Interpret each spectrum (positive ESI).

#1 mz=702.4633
175.1331 3
131.0704 100 C6H11O3+
117.0911 10 C6H13O2+
115.0755 2
103.0755 17 C5H11O2+
59.0494 79 C3H7O+
57.0338 3
Best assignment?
C33H68NO14+; most likely C33H64O14 as [M+NH4]+. No structure assigned. Estimated probability 0.91. Observed at 18.5 min.

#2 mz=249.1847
249.1849 100 C16H25O2+ (precursor)
231.1745 97 C16H23O+ (loss of H2O)
213.1639 9 C16H21+ (loss of 2 H2O)
203.1800 11 C15H23+ (loss of CH2O2)
191.1432 13 C13H19O+ (loss of C3H6O)
189.1640 27 C14H21+ (loss of C2H4O2)
189.1275 11 C13H17O+ (loss of C3H8O)
175.1483 16 C13H19+ (loss of C3H6O2)
175.1120 12 C12H15O+ (loss of C4H10O)
173.1327 9 C13H17+ (loss of C3H8O2)
165.1277 11 C11H17O+ (loss of C5H8O)
161.0963 23 C11H13O+ (loss of C5H12O)
147.1170 15 C11H15+ (loss of C5H10O2)
133.1014 15 C10H13+ (loss of C6H12O2)
130.1593 10
121.1013 10 C9H13+ (loss of C7H12O2)
119.0858 13 C9H11+ (loss of C7H14O2)
107.0858 9 C8H11+ (loss of C8H14O2)
What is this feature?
C16H25O2+; most likely C16H24O2 as [M+H]+. No structure assigned. Estimated probability 0.79. Observed at 18.4 min.

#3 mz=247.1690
247.1689 100 C16H23O2+ (precursor)
229.1590 19 C16H21O+ (loss of H2O)
205.1589 26 C14H21O+ (loss of C2H2O)
205.1227 16 C13H17O2+ (loss of C3H6)
201.1639 22 C15H21+ (loss of CH2O2)
201.1280 7 C14H17O+ (loss of C2H6O)
191.1067 10 C12H15O2+ (loss of C4H8)
187.1483 34 C14H19+ (loss of C2H4O2)
187.1119 7 C13H15O+ (loss of C3H8O)
173.1325 10 C13H17+ (loss of C3H6O2)
173.0963 7 C12H13O+ (loss of C4H10O)
159.1170 12 C12H15+ (loss of C4H8O2)
147.1169 15 C11H15+ (loss of C5H8O2)
145.1012 14 C11H13+ (loss of C5H10O2)
133.1014 7 C10H13+ (loss of C6H10O2)
119.0858 10 C9H11+ (loss of C7H12O2)
107.0856 7 C8H11+ (loss of C8H12O2)
95.0857 8 C7H11+ (loss of C9H12O2)
Annotation?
The ion is C16H23O2+. Estimated probability 0.99. Observed at 18.3 min.

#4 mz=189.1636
189.1640 100 C14H21+ (precursor)
171.1169 7
161.1326 9 C12H17+ (loss of C2H4)
161.0962 5
147.1169 20 C11H15+ (loss of C3H6)
147.0809 3
145.1014 4 C11H13+ (loss of C3H8)
143.0854 4
133.1013 26 C10H13+ (loss of C4H8)
121.1012 3 C9H13+ (loss of C5H8)
119.0857 19 C9H11+ (loss of C5H10)
109.1012 3 C8H13+ (loss of C6H8)
107.0856 5 C8H11+ (loss of C6H10)
105.0700 8 C8H9+ (loss of C6H12)
95.0857 9 C7H11+ (loss of C7H10)
93.0700 3 C7H9+ (loss of C7H12)
81.0700 5 C6H9+ (loss of C8H12)
69.0700 3 C5H9+ (loss of C9H12)
What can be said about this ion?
The ion is C14H21+. Estimated probability 1.00. Observed at 18.5 min.

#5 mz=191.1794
191.1797 60 C14H23+ (precursor)
173.1329 7
173.0960 5
149.1327 16 C11H17+ (loss of C3H6)
149.0965 6
147.1172 5 C11H15+ (loss of C3H8)
145.1014 9
135.1170 100 C10H15+ (loss of C4H8)
131.0859 6
121.1014 30 C9H13+ (loss of C5H10)
119.0859 5 C9H11+ (loss of C5H12)
109.1014 10 C8H13+ (loss of C6H10)
107.0857 19 C8H11+ (loss of C6H12)
97.1014 4 C7H13+ (loss of C7H10)
95.0857 9 C7H11+ (loss of C7H12)
93.0701 6 C7H9+ (loss of C7H14)
83.0857 14 C6H11+ (loss of C8H12)
69.0701 7 C5H9+ (loss of C9H14)
Best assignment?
The ion is C14H23+. Estimated probability 1.00. Observed at 18.6 min.
Structure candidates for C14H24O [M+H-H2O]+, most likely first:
- CC(C)=CC1(O)C2(C)CCC(C2)C1(C)C 0.08
- 2-methyl-4-(2,6,6-trimethylcyclohexen-1-yl)but-3-en-2-ol, CC1=C(C=CC(C)(C)O)C(C)(C)CCC1 0.04
- 1,2,3,3,5,6-hexamethylbicyclo[2.2.2]oct-5-en-2-ol, CC1=C(C)C2(C)CCC1C(C)(C)C2(C)O 0.03
- something else 0.85

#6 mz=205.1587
205.1589 100 C14H21O+ (precursor)
187.1484 14 C14H19+ (loss of H2O)
187.1118 5
163.1483 4 C12H19+ (loss of C2H2O)
163.1121 5 C11H15O+ (loss of C3H6)
161.1325 5 C12H17+ (loss of C2H4O)
159.1170 8 C12H15+ (loss of C2H6O)
149.1326 5 C11H17+ (loss of C3H4O)
149.0964 6 C10H13O+ (loss of C4H8)
147.1171 7 C11H15+ (loss of C3H6O)
145.1013 12 C11H13+ (loss of C3H8O)
135.1170 6 C10H15+ (loss of C4H6O)
135.0807 5 C9H11O+ (loss of C5H10)
131.0856 4 C10H11+ (loss of C4H10O)
121.1014 7 C9H13+ (loss of C5H8O)
107.0856 7 C8H11+ (loss of C6H10O)
95.0857 4 C7H11+ (loss of C7H10O)
81.0699 4 C6H9+ (loss of C8H12O)
Annotation?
The ion is C14H21O+. Possibly formed in the source. Estimated probability 1.00. Observed at 18.2 min.

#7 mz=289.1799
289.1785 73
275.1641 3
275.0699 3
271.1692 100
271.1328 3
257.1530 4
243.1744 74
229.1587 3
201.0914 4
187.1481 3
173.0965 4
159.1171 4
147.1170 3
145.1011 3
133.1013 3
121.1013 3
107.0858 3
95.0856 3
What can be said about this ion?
Not annotated. Observed at 18.5 min.

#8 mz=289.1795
289.1789 100 C18H25O3+ (precursor)
271.1693 98 C18H23O2+ (loss of H2O)
257.1521 7
243.2109 5
243.1745 76 C17H23O+ (loss of CH2O2)
229.1957 4
229.1584 5 C16H21O+ (loss of C2H4O2)
173.1330 4 C13H17+ (loss of C5H8O3)
159.1174 4
147.1172 4 C11H15+ (loss of C7H10O3)
145.1017 4
135.1171 4 C10H15+ (loss of C8H10O3)
133.1013 4 C10H13+ (loss of C8H12O3)
121.1016 4
119.0858 4
109.1012 4 C8H13+ (loss of C10H12O3)
95.0857 5 C7H11+ (loss of C11H14O3)
81.0701 4 C6H9+
Best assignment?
C18H25O3+; most likely C18H24O3 as [M+H]+. No structure assigned. Estimated probability 0.92. Observed at 18.7 min.

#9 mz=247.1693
247.1690 100 C16H23O2+ (precursor)
229.1591 18 C16H21O+ (loss of H2O)
219.1753 6 C15H23O+ (loss of CO)
219.1380 10 C14H19O2+ (loss of C2H4)
205.1590 33 C14H21O+ (loss of C2H2O)
205.1226 23 C13H17O2+ (loss of C3H6)
204.1514 7 C14H20O+•
201.1642 21 C15H21+ (loss of CH2O2)
191.1071 12 C12H15O2+ (loss of C4H8)
187.1485 34 C14H19+ (loss of C2H4O2)
173.1328 7 C13H17+ (loss of C3H6O2)
161.0963 6 C11H13O+ (loss of C5H10O)
159.1173 12 C12H15+ (loss of C4H8O2)
147.1171 16 C11H15+ (loss of C5H8O2)
145.1015 10 C11H13+ (loss of C5H10O2)
121.1014 6 C9H13+ (loss of C7H10O2)
119.0858 10 C9H11+ (loss of C7H12O2)
95.0857 6 C7H11+ (loss of C9H12O2)
Best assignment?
The ion is C16H23O2+. Estimated probability 0.99. Observed at 18.6 min.

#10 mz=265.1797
265.1796 72 C16H25O3+ (precursor)
247.1693 7 C16H23O2+ (loss of H2O)
247.1121 3
237.0910 6
233.1530 6 C15H21O2+ (loss of CH4O)
219.1744 11 C15H23O+ (loss of CH2O2)
209.1174 100 C12H17O3+ (loss of C4H8)
205.1591 5 C14H21O+ (loss of C2H4O2)
194.0728 5
187.1482 3
177.0911 3
153.0548 21 C8H9O3+ (loss of C8H16)
125.0962 5 C8H13O+ (loss of C8H12O2)
121.1011 3
109.1013 3
107.0857 3
105.0336 4
57.0701 33 C4H9+
Best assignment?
The ion is C16H25O3+. Estimated probability 0.99. Observed at 18.3 min.

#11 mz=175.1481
175.1483 100 C13H19+ (precursor)
161.0103 8
157.1014 6
147.1171 14 C11H15+ (loss of C2H4)
147.0806 5
133.1013 24 C10H13+ (loss of C3H6)
133.0651 2
131.0857 4 C10H11+ (loss of C3H8)
129.0700 2
119.0857 27 C9H11+ (loss of C4H8)
107.0857 3 C8H11+ (loss of C5H8)
105.0700 11 C8H9+ (loss of C5H10)
98.9844 5
95.0857 2 C7H11+ (loss of C6H8)
93.0701 2 C7H9+ (loss of C6H10)
91.0543 3 C7H7+ (loss of C6H12)
81.0700 6 C6H9+ (loss of C7H10)
69.0700 2 C5H9+ (loss of C8H10)
Identity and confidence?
The ion is C13H19+. Estimated probability 1.00. Observed at 18.2 min.
Structure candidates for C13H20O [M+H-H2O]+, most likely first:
- 2,5,5-trimethyl-1,3,6,7-tetrahydronaphthalen-2-ol, CC1(O)CC=C2C(=CCCC2(C)C)C1 0.12
- CC1=CC2=CC(O)CC(C)(C)C2CC1 (in silico) 0.03
- something else 0.85

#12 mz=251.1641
251.1642 92 C15H23O3+ (precursor)
233.1903 6
233.1536 5 C15H21O2+ (loss of H2O)
233.0598 10
223.1481 4
223.0755 65
209.1327 8
205.0651 6
195.1018 100 C11H15O3+ (loss of C4H8)
195.0808 66
179.0857 20
178.0777 7
177.0699 5
167.0858 61 C13H11+ (loss of C2H12O3)
145.0287 4
139.0391 10 C7H7O3+ (loss of C8H16)
98.9844 9
57.0702 48 C4H9+ (loss of C11H14O3)
What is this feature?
C15H23O3+; most likely C15H22O3 as [M+H]+. No structure assigned. Estimated probability 0.91. Observed at 18.4 min.
Structure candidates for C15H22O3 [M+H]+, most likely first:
- 3,5-Di-Tert-Butyl-4-Hydroxybenzoic Acid, CC(C)(C)c1cc(C(=O)O)cc(C(C)(C)C)c1O 0.13
- something else 0.87

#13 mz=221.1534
221.1537 100 C14H21O2+ (precursor)
203.1799 16
203.1434 25 C14H19O+ (loss of H2O)
175.1484 52 C13H19+ (loss of CH2O2)
175.1120 13 C12H15O+ (loss of C2H6O)
165.0912 23 C10H13O2+ (loss of C4H8)
161.1327 48 C12H17+ (loss of C2H4O2)
147.1170 21 C11H15+ (loss of C3H6O2)
143.0860 11 C11H11+ (loss of C3H10O2)
133.1013 19 C10H13+ (loss of C4H8O2)
129.0700 23
121.1013 13 C9H13+ (loss of C5H8O2)
119.0858 19 C9H11+ (loss of C5H10O2)
109.1014 11 C8H13+ (loss of C6H8O2)
107.0857 12 C8H11+ (loss of C6H10O2)
105.0700 17 C8H9+ (loss of C6H12O2)
95.0857 16 C7H11+ (loss of C7H10O2)
81.0701 11 C6H9+ (loss of C8H12O2)
What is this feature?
The ion is C14H21O2+. Estimated probability 1.00. Observed at 18.2 min.

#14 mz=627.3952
131.0705 89 C6H11O3+
117.0911 9 C6H13O2+
103.0755 19 C5H11O2+
89.0599 2
85.0650 2
59.0494 100 C3H7O+
57.0338 4
Which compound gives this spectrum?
The ion is C30H59O13+. Estimated probability 0.91. Observed at 18.2 min.

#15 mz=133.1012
133.1014 100 C10H13+ (precursor)
131.0858 7
119.0191 5
118.0779 3
117.0701 1
115.0544 2
105.0701 53 C8H9+ (loss of C2H4)
105.0034 5
103.0544 2
93.0700 3 C7H9+ (loss of C3H4)
91.0544 12 C7H7+ (loss of C3H6)
86.9929 2
79.0544 3 C6H7+ (loss of C4H6)
68.9823 2
55.0545 1
What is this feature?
The ion is C10H13+. Estimated probability 1.00. Observed at 18.3 min.

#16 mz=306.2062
306.2047 77 C18H28NO3+ (precursor)
288.1964 13 C18H26NO2+ (loss of H2O)
288.1089 9
274.1898 20
260.2117 11
243.1748 100 C17H23O+ (loss of CH5NO2)
229.1593 43 C16H21O+ (loss of C2H7NO2)
228.1833 39
189.1648 12 C14H21+ (loss of C4H7NO3)
151.1868 10
144.0964 10
144.0892 15
121.1017 9 C9H13+ (loss of C9H15NO3)
105.0699 10 C8H9+
95.0857 14 C7H11+
81.0701 15 C6H9+
69.0701 12 C5H9+
57.0702 10 C4H9+
What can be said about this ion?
The ion is C18H28NO3+. Estimated probability 0.93. Observed at 18.6 min.

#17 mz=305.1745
305.1731 100 C18H25O4+ (precursor)
287.2004 11
287.1625 11
273.1847 20
273.1471 7
259.2055 7
245.1900 7
227.1796 30 C17H23+ (loss of CH2O4)
213.1275 13 C15H17O+ (loss of C3H8O3)
185.1328 9 C14H17+ (loss of C4H8O4)
169.0798 10
157.1013 10 C12H13+ (loss of C6H12O4)
147.1169 6 C11H15+ (loss of C7H10O4)
143.0859 7 C11H11+ (loss of C7H14O4)
121.1013 10 C9H13+ (loss of C9H12O4)
109.1014 9 C8H13+ (loss of C10H12O4)
95.0857 10 C7H11+
81.0700 6 C6H9+
What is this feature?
The ion is C18H25O4+. Estimated probability 0.91. Observed at 18.7 min.
Structure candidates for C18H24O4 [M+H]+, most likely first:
- C=C1CCC(C2CC(=O)OC2=O)C(=O)CCC2C1CC2(C)C 0.35
- COC(=O)C1C(C(=O)OC)C2C3CC(C4C5CCC(C5)C34)C12 0.04
- something else 0.61

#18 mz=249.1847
249.1850 100 C16H25O2+ (precursor)
231.1746 97 C16H23O+ (loss of H2O)
213.1639 8 C16H21+ (loss of 2 H2O)
203.1797 11 C15H23+ (loss of CH2O2)
193.1226 9 C12H17O2+ (loss of C4H8)
191.1433 13 C13H19O+ (loss of C3H6O)
189.1640 21 C14H21+ (loss of C2H4O2)
189.1276 9 C13H17O+ (loss of C3H8O)
175.1484 22 C13H19+ (loss of C3H6O2)
175.1121 8 C12H15O+ (loss of C4H10O)
173.1328 8 C13H17+ (loss of C3H8O2)
165.1277 10 C11H17O+ (loss of C5H8O)
161.0963 21 C11H13O+ (loss of C5H12O)
147.1170 13 C11H15+ (loss of C5H10O2)
133.1014 15 C10H13+ (loss of C6H12O2)
121.1013 9 C9H13+ (loss of C7H12O2)
119.0857 10 C9H11+ (loss of C7H14O2)
59.0494 8 C3H7O+ (loss of C13H18O)
What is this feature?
C16H25O2+; most likely C16H24O2 as [M+H]+. No structure assigned. Estimated probability 0.79. Observed at 18.2 min.

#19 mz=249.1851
249.1845 100 C16H25O2+ (precursor)
231.1745 75 C16H23O+ (loss of H2O)
203.1796 10 C15H23+ (loss of CH2O2)
193.1223 10 C12H17O2+ (loss of C4H8)
191.1434 10 C13H19O+ (loss of C3H6O)
189.1639 21 C14H21+ (loss of C2H4O2)
189.1273 8 C13H17O+ (loss of C3H8O)
175.1483 13 C13H19+ (loss of C3H6O2)
175.1120 9 C12H15O+ (loss of C4H10O)
173.1327 7 C13H17+ (loss of C3H8O2)
161.0962 19 C11H13O+ (loss of C5H12O)
147.1170 13 C11H15+ (loss of C5H10O2)
133.1013 16 C10H13+ (loss of C6H12O2)
121.1014 10 C9H13+ (loss of C7H12O2)
119.0858 9 C9H11+ (loss of C7H14O2)
107.0856 7 C8H11+ (loss of C8H14O2)
95.0857 7 C7H11+ (loss of C9H14O2)
69.0700 7 C5H9+ (loss of C11H16O2)
What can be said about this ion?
The ion is C16H25O2+. Estimated probability 1.00. Observed at 18.5 min.

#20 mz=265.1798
265.1794 100 C16H25O3+ (precursor)
247.1694 24 C16H23O2+ (loss of H2O)
247.1468 9
247.1123 9
223.1486 8
221.1326 9
219.1746 68 C15H23O+ (loss of CH2O2)
209.1174 26 C12H17O3+ (loss of C4H8)
205.1591 11 C14H21O+ (loss of C2H4O2)
201.1640 14 C15H21+ (loss of CH2O2 + H2O)
177.1640 8 C13H21+ (loss of C3H4O3)
145.1013 9 C11H13+ (loss of C5H12O3)
125.0963 11 C8H13O+ (loss of C8H12O2)
119.0856 11 C9H11+ (loss of C7H14O3)
117.0700 10 C9H9+ (loss of C7H16O3)
109.1014 10 C8H13+ (loss of C8H12O3)
95.0857 12 C7H11+ (loss of C9H14O3)
57.0702 12 C4H9+
Which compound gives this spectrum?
The ion is C16H25O3+. Estimated probability 1.00. Observed at 18.5 min.

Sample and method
Acquired on: Q Exactive HF
Material: river surface water
Setting: river, Luxembourg monitoring
Extract: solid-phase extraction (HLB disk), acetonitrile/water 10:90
Method: LC-HRMS Q Exactive HF, positive mode
Study: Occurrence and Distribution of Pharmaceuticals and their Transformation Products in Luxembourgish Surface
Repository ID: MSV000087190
